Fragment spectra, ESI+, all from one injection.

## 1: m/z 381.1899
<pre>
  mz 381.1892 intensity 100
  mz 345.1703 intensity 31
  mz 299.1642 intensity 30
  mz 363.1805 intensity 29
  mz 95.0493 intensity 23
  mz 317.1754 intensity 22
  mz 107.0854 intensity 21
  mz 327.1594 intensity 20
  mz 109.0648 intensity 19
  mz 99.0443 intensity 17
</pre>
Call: Level 4: C20H28O7 | [M+H]+. tR 2.2 min.
Annotated peaks: 95.0493: C6H7O+ | 99.0443: C5H7O2+ | 107.0854: C8H11+ | 109.0648: C7H9O+ | 299.1642: C19H23O3+ loss of CH6O4 | 317.1754: C19H25O4+ loss of CH2O2 + H2O | 327.1594: C20H23O4+ loss of 3 H2O | 345.1703: C20H25O5+ loss of 2 H2O | 363.1805: C20H27O6+ loss of H2O | 381.1892: precursor

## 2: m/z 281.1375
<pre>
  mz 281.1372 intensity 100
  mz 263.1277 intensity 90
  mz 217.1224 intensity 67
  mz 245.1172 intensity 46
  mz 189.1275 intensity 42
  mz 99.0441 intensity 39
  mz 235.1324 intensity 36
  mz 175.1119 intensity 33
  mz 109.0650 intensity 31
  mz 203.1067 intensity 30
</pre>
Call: C15H21O5+; most likely C15H20O5 as [M+H]+. No structure assigned. tR 2.2 min.
Annotated peaks: 99.0441: C5H7O2+ | 109.0650: C7H9O+ | 175.1119: C12H15O+ | 189.1275: C13H17O+ loss of C2H4O4 | 203.1067: C13H15O2+ loss of C2H6O3 | 217.1224: C14H17O2+ loss of CH2O2 + H2O | 235.1324: C14H19O3+ loss of CH2O2 | 245.1172: C15H17O3+ loss of 2 H2O | 263.1277: C15H19O4+ loss of H2O | 281.1372: precursor

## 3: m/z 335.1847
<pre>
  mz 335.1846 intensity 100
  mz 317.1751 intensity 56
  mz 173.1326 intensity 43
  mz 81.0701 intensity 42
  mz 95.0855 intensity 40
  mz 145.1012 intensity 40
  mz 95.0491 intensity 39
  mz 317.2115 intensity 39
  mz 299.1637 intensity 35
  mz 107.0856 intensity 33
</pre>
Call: The ion is best explained as C19H27O5+. tR 2.2 min.
Annotated peaks: 81.0701: C6H9+ | 95.0491: C6H7O+ | 95.0855: C7H11+ | 107.0856: C8H11+ | 299.1637: C19H23O3+ loss of 2 H2O | 317.1751: C19H25O4+ loss of H2O | 335.1846: precursor

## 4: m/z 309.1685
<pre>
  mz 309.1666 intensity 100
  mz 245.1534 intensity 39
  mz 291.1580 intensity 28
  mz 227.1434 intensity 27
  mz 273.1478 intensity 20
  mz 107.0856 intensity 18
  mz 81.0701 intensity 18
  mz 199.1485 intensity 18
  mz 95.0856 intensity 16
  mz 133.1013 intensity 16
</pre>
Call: Unknown. tR 2.3 min.

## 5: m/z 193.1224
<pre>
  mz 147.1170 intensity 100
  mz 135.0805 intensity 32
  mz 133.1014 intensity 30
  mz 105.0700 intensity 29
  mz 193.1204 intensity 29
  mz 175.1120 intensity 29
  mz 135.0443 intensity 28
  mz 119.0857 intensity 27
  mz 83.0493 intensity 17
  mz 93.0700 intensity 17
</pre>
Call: Ion formula C12H17O2+; adduct and structure open. tR 2.3 min.
Annotated peaks: 83.0493: C5H7O+ | 93.0700: C7H9+ | 105.0700: C8H9+ loss of C4H8O2 | 119.0857: C9H11+ loss of C3H6O2 | 135.0443: C8H7O2+ loss of C4H10 | 135.0805: C9H11O+ loss of C3H6O | 175.1120: C12H15O+ loss of H2O | 193.1204: precursor

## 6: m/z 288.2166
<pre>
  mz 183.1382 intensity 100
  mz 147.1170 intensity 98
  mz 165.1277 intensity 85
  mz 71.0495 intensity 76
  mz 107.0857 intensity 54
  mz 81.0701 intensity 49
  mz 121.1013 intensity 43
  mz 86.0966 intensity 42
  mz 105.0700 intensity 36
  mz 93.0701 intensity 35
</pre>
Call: Ion formula C15H30NO4+; adduct and structure open. tR 2.3 min.
Annotated peaks: 71.0495: C4H7O+ | 81.0701: C6H9+ | 93.0701: C7H9+ | 105.0700: C8H9+ | 107.0857: C8H11+ | 183.1382: C11H19O2+

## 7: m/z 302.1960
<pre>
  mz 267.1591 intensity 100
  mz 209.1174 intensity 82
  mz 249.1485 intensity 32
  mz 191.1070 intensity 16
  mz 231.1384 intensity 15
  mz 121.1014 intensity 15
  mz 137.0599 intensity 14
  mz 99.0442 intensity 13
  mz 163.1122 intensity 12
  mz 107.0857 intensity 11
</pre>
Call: C15H28NO5+; most likely C15H24O5 as [M+NH4]+. No structure assigned. tR 2.3 min.
Annotated peaks: 99.0442: C5H7O2+ | 107.0857: C8H11+ | 137.0599: C8H9O2+ | 163.1122: C11H15O+ | 191.1070: C12H15O2+ | 209.1174: C12H17O3+ loss of C3H11NO2 | 231.1384: C15H19O2+ loss of H9NO3 | 249.1485: C15H21O3+ loss of 2 H2O + NH3 | 267.1591: C15H23O4+ loss of H2O + NH3

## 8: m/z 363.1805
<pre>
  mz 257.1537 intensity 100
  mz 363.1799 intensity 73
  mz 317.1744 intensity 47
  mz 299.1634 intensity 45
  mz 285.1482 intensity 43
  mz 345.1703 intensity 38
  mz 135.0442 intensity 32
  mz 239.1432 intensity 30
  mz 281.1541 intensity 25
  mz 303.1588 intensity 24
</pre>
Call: C20H27O6+; most likely C20H26O6 as [M+H]+. No structure assigned. tR 2.3 min.
Annotated peaks: 135.0442: C8H7O2+ | 239.1432: C17H19O+ | 257.1537: C17H21O2+ | 281.1541: C19H21O2+ loss of CH6O4 | 285.1482: C18H21O3+ loss of C2H6O3 | 299.1634: C19H23O3+ loss of CH2O2 + H2O | 303.1588: C18H23O4+ loss of C2H4O2 | 317.1744: C19H25O4+ loss of CH2O2 | 345.1703: C20H25O5+ loss of H2O | 363.1799: precursor

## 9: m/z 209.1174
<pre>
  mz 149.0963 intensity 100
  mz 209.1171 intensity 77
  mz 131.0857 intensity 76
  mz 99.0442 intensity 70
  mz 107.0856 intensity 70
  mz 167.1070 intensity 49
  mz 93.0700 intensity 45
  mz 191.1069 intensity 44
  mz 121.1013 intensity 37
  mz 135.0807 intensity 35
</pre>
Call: Ion formula C12H17O3+; adduct and structure open. tR 2.3 min.
Annotated peaks: 93.0700: C7H9+ | 99.0442: C5H7O2+ | 107.0856: C8H11+ | 135.0807: C9H11O+ loss of C3H6O2 | 167.1070: C10H15O2+ loss of C2H2O | 191.1069: C12H15O2+ loss of H2O | 209.1171: precursor

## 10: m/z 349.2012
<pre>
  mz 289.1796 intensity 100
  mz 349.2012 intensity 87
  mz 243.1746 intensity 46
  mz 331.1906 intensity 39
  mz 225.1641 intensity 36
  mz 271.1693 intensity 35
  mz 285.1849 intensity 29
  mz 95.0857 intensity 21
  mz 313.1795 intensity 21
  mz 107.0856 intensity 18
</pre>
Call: Ion formula C20H29O5+; adduct and structure open. tR 2.3 min.
Annotated peaks: 95.0857: C7H11+ | 107.0856: C8H11+ | 225.1641: C17H21+ | 243.1746: C17H23O+ | 271.1693: C18H23O2+ loss of C2H6O3 | 285.1849: C19H25O2+ loss of CH2O2 + H2O | 289.1796: C18H25O3+ loss of C2H4O2 | 313.1795: C20H25O3+ loss of 2 H2O | 331.1906: C20H27O4+ loss of H2O | 349.2012: precursor

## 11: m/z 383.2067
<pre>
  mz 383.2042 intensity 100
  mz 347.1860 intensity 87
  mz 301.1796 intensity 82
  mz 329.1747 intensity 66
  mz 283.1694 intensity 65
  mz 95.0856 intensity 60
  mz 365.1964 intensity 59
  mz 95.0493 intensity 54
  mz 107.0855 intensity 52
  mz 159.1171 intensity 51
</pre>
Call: Unassigned. tR 2.4 min.

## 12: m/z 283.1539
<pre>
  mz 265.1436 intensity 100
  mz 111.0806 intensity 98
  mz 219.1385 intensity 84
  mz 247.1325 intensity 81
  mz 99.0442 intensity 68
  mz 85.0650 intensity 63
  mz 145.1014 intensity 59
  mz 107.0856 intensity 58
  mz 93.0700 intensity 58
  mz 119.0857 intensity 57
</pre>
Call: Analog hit: Dihydroartemisinin | CC1CCC2C(C)C(O)OC3OC4(C)CCC1C32OO4 | [M+H-H2O]+ | delta +15.9949 | +O. That gives C15H23O5+. Treat the relationship as a lead only. tR 2.4 min.
Annotated peaks: 85.0650: C5H9O+ | 93.0700: C7H9+ | 107.0856: C8H11+ | 111.0806: C7H11O+ | 119.0857: C9H11+ | 219.1385: C14H19O2+ loss of CH2O2 + H2O | 247.1325: C15H19O3+ loss of 2 H2O | 265.1436: C15H21O4+ loss of H2O

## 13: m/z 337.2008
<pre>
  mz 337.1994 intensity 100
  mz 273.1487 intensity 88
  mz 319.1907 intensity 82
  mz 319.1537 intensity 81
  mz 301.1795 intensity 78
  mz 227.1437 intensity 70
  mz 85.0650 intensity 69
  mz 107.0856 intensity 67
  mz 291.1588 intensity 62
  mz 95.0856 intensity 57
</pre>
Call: Ion formula C19H29O5+; adduct and structure open. tR 2.4 min.
Annotated peaks: 85.0650: C5H9O+ | 95.0856: C7H11+ | 107.0856: C8H11+ | 227.1437: C16H19O+ | 273.1487: C17H21O3+ loss of C2H8O2 | 291.1588: C17H23O4+ loss of C2H6O | 301.1795: C19H25O3+ loss of 2 H2O | 319.1907: C19H27O4+ loss of H2O | 337.1994: precursor

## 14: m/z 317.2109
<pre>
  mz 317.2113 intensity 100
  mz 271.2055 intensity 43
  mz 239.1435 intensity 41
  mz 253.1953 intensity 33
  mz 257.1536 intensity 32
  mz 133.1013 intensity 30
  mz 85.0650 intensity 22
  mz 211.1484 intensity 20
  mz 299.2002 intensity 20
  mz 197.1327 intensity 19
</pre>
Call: Ion formula C20H29O3+; adduct and structure open. tR 2.4 min.
Annotated peaks: 85.0650: C5H9O+ | 197.1327: C15H17+ | 211.1484: C16H19+ | 239.1435: C17H19O+ loss of C3H10O2 | 253.1953: C19H25+ loss of CH2O2 + H2O | 257.1536: C17H21O2+ loss of C3H8O | 271.2055: C19H27O+ loss of CH2O2 | 299.2002: C20H27O2+ loss of H2O | 317.2113: precursor

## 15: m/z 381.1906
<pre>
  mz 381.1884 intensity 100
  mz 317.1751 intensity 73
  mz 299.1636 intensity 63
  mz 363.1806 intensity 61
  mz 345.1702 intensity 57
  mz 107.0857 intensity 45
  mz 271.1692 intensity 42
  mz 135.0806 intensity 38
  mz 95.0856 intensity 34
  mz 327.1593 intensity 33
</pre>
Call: Unassigned. tR 2.4 min.

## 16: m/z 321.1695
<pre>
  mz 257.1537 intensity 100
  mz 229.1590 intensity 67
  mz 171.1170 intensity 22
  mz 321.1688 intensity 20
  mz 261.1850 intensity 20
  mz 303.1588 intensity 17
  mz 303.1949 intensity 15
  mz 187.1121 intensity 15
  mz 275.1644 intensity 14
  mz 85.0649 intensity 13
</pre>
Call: C18H25O5+; most likely C18H24O5 as [M+H]+. No structure assigned. tR 2.5 min.
Annotated peaks: 85.0649: C5H9O+ | 171.1170: C13H15+ | 187.1121: C13H15O+ | 229.1590: C16H21O+ loss of C2H4O4 | 257.1537: C17H21O2+ loss of CH2O2 + H2O | 275.1644: C17H23O3+ loss of CH2O2 | 303.1588: C18H23O4+ loss of H2O | 321.1688: precursor

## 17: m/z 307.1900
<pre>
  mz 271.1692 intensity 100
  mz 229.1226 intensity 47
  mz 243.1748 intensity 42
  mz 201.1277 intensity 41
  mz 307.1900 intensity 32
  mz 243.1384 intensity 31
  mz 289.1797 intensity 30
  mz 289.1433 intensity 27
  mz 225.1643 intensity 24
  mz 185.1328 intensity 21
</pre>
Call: Ion formula C18H27O4+; adduct and structure open. tR 2.5 min.
Annotated peaks: 185.1328: C14H17+ | 201.1277: C14H17O+ | 225.1643: C17H21+ loss of CH6O4 | 229.1226: C15H17O2+ loss of C3H10O2 | 243.1384: C16H19O2+ loss of C2H8O2 | 243.1748: C17H23O+ loss of CH2O2 + H2O | 271.1692: C18H23O2+ loss of 2 H2O | 289.1797: C18H25O3+ loss of H2O | 307.1900: precursor

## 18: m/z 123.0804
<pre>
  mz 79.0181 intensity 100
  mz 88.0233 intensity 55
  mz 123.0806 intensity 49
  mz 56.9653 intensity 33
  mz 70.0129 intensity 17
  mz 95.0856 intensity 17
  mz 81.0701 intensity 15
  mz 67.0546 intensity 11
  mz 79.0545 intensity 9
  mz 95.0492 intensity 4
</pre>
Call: C8H11O+; most likely C8H10O as [M+H]+. No structure assigned. tR 2.5 min.
Annotated peaks: 67.0546: C5H7+ loss of C3H4O | 79.0181: C5H3O+ loss of C3H8 | 79.0545: C6H7+ loss of C2H4O | 81.0701: C6H9+ loss of C2H2O | 95.0492: C6H7O+ loss of C2H4 | 95.0856: C7H11+ loss of CO | 123.0806: precursor

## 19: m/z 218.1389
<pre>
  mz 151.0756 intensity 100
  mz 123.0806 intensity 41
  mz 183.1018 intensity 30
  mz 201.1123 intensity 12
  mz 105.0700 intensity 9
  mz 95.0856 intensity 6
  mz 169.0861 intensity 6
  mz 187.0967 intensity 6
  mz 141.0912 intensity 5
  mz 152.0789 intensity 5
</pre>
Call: Ion formula C10H20NO4+; adduct and structure open. tR 2.5 min.
Annotated peaks: 95.0856: C7H11+ | 105.0700: C8H9+ | 123.0806: C8H11O+ loss of C2H9NO3 | 141.0912: C8H13O2+ loss of C2H7NO2 | 151.0756: C9H11O2+ loss of CH9NO2 | 169.0861: C9H13O3+ loss of CH7NO | 183.1018: C10H15O3+ loss of H2O + NH3 | 187.0967: C9H15O4+ loss of CH5N | 201.1123: C10H17O4+ loss of NH3

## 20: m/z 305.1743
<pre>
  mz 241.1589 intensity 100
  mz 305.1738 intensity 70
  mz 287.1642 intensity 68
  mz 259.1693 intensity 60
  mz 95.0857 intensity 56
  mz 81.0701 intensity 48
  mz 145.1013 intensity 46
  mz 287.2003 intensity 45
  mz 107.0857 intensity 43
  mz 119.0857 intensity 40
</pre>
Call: Ion formula C18H25O4+; adduct and structure open. tR 2.5 min.
Annotated peaks: 81.0701: C6H9+ | 95.0857: C7H11+ | 107.0857: C8H11+ | 119.0857: C9H11+ | 241.1589: C17H21O+ loss of CH2O2 + H2O | 259.1693: C17H23O2+ loss of CH2O2 | 287.1642: C18H23O3+ loss of H2O | 305.1738: precursor

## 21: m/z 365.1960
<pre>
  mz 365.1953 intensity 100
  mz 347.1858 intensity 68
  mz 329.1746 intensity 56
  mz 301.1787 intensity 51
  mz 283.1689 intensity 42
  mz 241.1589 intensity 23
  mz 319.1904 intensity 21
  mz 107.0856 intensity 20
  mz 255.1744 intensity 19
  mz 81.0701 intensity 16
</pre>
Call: The ion is best explained as C20H29O6+. tR 2.5 min.
Annotated peaks: 81.0701: C6H9+ | 107.0856: C8H11+ | 241.1589: C17H21O+ | 255.1744: C18H23O+ | 283.1689: C19H23O2+ loss of CH6O4 | 301.1787: C19H25O3+ loss of CH2O2 + H2O | 319.1904: C19H27O4+ loss of CH2O2 | 329.1746: C20H25O4+ loss of 2 H2O | 347.1858: C20H27O5+ loss of H2O | 365.1953: precursor

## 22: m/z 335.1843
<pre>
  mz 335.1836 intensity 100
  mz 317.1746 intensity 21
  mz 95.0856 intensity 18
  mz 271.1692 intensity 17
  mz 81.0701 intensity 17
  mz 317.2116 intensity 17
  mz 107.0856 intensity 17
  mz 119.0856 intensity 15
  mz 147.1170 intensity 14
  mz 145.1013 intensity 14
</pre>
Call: No annotation. tR 2.5 min.

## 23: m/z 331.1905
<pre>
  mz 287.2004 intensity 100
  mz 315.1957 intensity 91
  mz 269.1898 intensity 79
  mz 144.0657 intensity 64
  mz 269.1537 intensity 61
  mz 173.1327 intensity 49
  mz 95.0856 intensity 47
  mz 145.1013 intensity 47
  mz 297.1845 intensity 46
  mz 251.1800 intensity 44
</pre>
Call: Ion formula C20H27O4+; adduct and structure open. tR 2.5 min.
Annotated peaks: 95.0856: C7H11+ | 251.1800: C19H23+ loss of CH4O4 | 269.1537: C18H21O2+ loss of C2H6O2 | 269.1898: C19H25O+ loss of CH2O3 | 287.2004: C19H27O2+ loss of CO2

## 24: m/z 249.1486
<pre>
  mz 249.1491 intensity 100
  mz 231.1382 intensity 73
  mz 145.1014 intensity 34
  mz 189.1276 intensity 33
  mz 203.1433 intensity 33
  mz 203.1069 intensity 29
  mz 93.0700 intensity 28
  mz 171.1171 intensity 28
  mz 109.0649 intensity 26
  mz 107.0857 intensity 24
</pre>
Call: Ion formula C15H21O3+; adduct and structure open. tR 2.6 min.
Annotated peaks: 93.0700: C7H9+ | 107.0857: C8H11+ | 109.0649: C7H9O+ | 171.1171: C13H15+ loss of C2H6O3 | 189.1276: C13H17O+ loss of C2H4O2 | 203.1069: C13H15O2+ loss of C2H6O | 203.1433: C14H19O+ loss of CH2O2 | 231.1382: C15H19O2+ loss of H2O | 249.1491: precursor

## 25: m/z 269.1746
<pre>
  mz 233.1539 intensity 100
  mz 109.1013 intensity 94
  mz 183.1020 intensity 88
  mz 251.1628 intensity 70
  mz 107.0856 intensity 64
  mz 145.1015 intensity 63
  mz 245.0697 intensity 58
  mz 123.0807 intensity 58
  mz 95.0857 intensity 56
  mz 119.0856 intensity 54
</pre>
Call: Ion formula C15H25O4+; adduct and structure open. Another ion of the same compound would help confirm this. tR 2.6 min.
Annotated peaks: 95.0857: C7H11+ | 107.0856: C8H11+ | 109.1013: C8H13+ | 119.0856: C9H11+ | 123.0807: C8H11O+ | 183.1020: C10H15O3+ loss of C5H10O | 233.1539: C15H21O2+ loss of 2 H2O

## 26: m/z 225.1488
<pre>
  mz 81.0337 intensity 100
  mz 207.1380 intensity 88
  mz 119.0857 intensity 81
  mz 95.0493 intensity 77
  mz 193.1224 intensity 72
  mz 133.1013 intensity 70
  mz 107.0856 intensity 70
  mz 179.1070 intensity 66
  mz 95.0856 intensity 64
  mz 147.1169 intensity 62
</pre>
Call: C13H21O3+; most likely C13H20O3 as [M+H]+. No structure assigned. tR 2.6 min.
Structure candidates for C13H20O3 [M+H]+, most likely first: 0.17 methyl 8-(furan-2-yl)octanoate, COC(=O)CCCCCCCc1ccco1 | 0.83 not listed
Annotated peaks: 81.0337: C5H5O+ | 95.0493: C6H7O+ | 95.0856: C7H11+ | 107.0856: C8H11+ | 119.0857: C9H11+ | 179.1070: C11H15O2+ loss of C2H6O | 193.1224: C12H17O2+ loss of CH4O | 207.1380: C13H19O2+ loss of H2O

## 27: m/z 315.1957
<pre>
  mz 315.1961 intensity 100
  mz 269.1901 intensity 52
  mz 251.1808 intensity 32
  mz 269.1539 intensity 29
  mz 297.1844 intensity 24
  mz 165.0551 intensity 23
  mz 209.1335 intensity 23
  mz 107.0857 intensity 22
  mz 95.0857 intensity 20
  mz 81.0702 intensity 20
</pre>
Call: Ion formula C20H27O3+; adduct and structure open. tR 2.6 min.
Annotated peaks: 81.0702: C6H9+ | 95.0857: C7H11+ | 107.0857: C8H11+ | 165.0551: C9H9O3+ | 209.1335: C16H17+ | 251.1808: C19H23+ loss of CH2O2 + H2O | 269.1539: C18H21O2+ loss of C2H6O | 269.1901: C19H25O+ loss of CH2O2 | 297.1844: C20H25O2+ loss of H2O | 315.1961: precursor

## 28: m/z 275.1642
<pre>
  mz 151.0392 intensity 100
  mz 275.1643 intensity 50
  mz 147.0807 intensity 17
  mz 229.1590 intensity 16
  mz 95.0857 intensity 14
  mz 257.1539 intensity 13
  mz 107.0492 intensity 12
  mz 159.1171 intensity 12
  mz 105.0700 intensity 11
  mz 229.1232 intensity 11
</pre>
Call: Ion formula C17H23O3+; adduct and structure open. tR 2.6 min.
Annotated peaks: 95.0857: C7H11+ | 105.0700: C8H9+ | 107.0492: C7H7O+ | 147.0807: C10H11O+ | 151.0392: C8H7O3+ | 229.1232: C15H17O2+ loss of C2H6O | 229.1590: C16H21O+ loss of CH2O2 | 257.1539: C17H21O2+ loss of H2O | 275.1643: precursor

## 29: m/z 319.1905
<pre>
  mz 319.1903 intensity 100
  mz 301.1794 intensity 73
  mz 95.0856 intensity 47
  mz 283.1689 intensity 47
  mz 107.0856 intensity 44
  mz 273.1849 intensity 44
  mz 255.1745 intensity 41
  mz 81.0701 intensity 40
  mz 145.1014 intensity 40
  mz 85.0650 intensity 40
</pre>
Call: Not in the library, but it fragments like 3,8,12,16-tetramethyl-7,18-dioxatricyclo[13.3.0.06,8]octadeca-2,11,15-trien-17-one (CC1=CCCC2(C)OC2CCC(C)=CC2OC(=O)C(C)=C2CC1) offset by +1.9793 = +O -CH2. Likely C19H26O4, observed as [M+H]+. The link is tentative. tR 2.6 min.
Annotated peaks: 81.0701: C6H9+ | 85.0650: C5H9O+ | 95.0856: C7H11+ | 107.0856: C8H11+ | 255.1745: C18H23O+ loss of CH2O2 + H2O | 273.1849: C18H25O2+ loss of CH2O2 | 283.1689: C19H23O2+ loss of 2 H2O | 301.1794: C19H25O3+ loss of H2O | 319.1903: precursor

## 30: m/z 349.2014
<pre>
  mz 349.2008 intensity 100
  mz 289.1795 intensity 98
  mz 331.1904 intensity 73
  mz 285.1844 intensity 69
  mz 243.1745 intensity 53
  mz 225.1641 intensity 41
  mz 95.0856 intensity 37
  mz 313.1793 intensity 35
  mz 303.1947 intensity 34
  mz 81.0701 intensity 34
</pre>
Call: Ion formula C20H29O5+; adduct and structure open. tR 2.6 min.
Annotated peaks: 81.0701: C6H9+ | 95.0856: C7H11+ | 225.1641: C17H21+ | 243.1745: C17H23O+ | 285.1844: C19H25O2+ loss of CH2O2 + H2O | 289.1795: C18H25O3+ loss of C2H4O2 | 303.1947: C19H27O3+ loss of CH2O2 | 313.1793: C20H25O3+ loss of 2 H2O | 331.1904: C20H27O4+ loss of H2O | 349.2008: precursor

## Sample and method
Source given for the study: environmental samples
Instrument: Q Exactive
Preparation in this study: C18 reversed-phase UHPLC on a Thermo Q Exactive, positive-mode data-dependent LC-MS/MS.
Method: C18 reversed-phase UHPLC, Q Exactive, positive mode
Study: EMP 500 Metabolomics
Accession: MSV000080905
